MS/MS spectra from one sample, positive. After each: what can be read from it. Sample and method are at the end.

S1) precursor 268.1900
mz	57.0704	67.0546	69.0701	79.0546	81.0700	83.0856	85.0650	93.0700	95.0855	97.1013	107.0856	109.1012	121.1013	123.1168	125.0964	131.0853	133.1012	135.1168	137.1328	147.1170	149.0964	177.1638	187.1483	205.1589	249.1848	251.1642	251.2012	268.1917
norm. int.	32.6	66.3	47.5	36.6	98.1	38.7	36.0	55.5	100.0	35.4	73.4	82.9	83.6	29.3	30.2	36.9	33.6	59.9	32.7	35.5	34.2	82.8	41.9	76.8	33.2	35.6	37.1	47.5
ion	C4H9+	C5H7+	C5H9+	C6H7+	C6H9+	C6H11+	C5H9O+	C7H9+	C7H11+	C7H13+	C8H11+	C8H13+	C9H13+	C9H15+	C8H13O+	C10H11+	C10H13+	C10H15+	C10H17+	C11H15+	C10H13O+	C13H21+ loss of C2H5NO3	C14H19+ loss of CH7NO3	C14H21O+ loss of CH5NO2	-	C15H23O3+ loss of NH3	-	C15H26NO3+ (precursor)
Interpretation: Ion formula C15H26NO3+; adduct and structure open. (p = 1.00). Retention 3.1 min.

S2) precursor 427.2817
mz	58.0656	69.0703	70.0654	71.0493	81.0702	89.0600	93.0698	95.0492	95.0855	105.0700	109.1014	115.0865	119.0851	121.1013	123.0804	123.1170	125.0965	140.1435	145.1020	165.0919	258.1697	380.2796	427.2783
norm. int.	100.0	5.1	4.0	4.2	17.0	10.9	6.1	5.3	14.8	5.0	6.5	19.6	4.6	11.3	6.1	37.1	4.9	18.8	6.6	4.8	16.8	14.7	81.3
ion	C3H8N+	C5H9+	C4H8N+	C4H7O+	C6H9+	-	C7H9+	C6H7O+	C7H11+	C8H9+	C8H13+	C5H11N2O+	C9H11+	C9H13+	C8H11O+	C9H15+	C8H13O+	C9H18N+	C11H13+	C10H13O2+	C13H24NO4+	-	C22H39N2O6+ (precursor)
Interpretation: Ion formula C22H39N2O6+; adduct and structure open. (p = 0.96). Retention 3.2 min.

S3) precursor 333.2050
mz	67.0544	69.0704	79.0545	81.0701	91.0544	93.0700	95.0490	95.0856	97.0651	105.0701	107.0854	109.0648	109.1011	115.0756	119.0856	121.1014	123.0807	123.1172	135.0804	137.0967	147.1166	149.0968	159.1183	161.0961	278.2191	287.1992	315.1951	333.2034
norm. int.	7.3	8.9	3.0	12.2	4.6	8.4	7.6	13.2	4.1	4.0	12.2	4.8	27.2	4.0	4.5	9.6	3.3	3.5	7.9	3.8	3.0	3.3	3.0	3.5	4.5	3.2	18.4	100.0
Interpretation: Not annotated. Retention 3.2 min.

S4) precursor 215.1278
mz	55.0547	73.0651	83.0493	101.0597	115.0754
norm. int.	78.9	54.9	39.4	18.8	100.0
ion	C4H7+	C4H9O+	C5H7O+	C5H9O2+	C6H11O2+
Interpretation: Ion formula probably C11H19O4+. (p = 0.89). Retention 3.2 min.

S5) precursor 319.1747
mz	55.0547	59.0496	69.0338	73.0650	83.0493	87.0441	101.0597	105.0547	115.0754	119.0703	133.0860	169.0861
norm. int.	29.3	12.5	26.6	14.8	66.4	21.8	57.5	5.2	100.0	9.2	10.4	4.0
ion	C4H7+	C3H7O+	C4H5O+	C4H9O+	C5H7O+	C4H7O2+	C5H9O2+	C4H9O3+	C6H11O2+	C5H11O3+	C6H13O3+	C9H13O3+
Interpretation: Ion C15H27O7+, likely [M+H]+ of C15H26O7; structure open. (p = 0.99). Retention 3.2 min.

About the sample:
Source given for the study: environmental samples
Mass spectrometer: Q Exactive
Preparation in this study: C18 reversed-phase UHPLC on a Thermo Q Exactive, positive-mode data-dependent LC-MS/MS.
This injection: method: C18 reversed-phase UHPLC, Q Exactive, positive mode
Project: EMP 500 Metabolomics
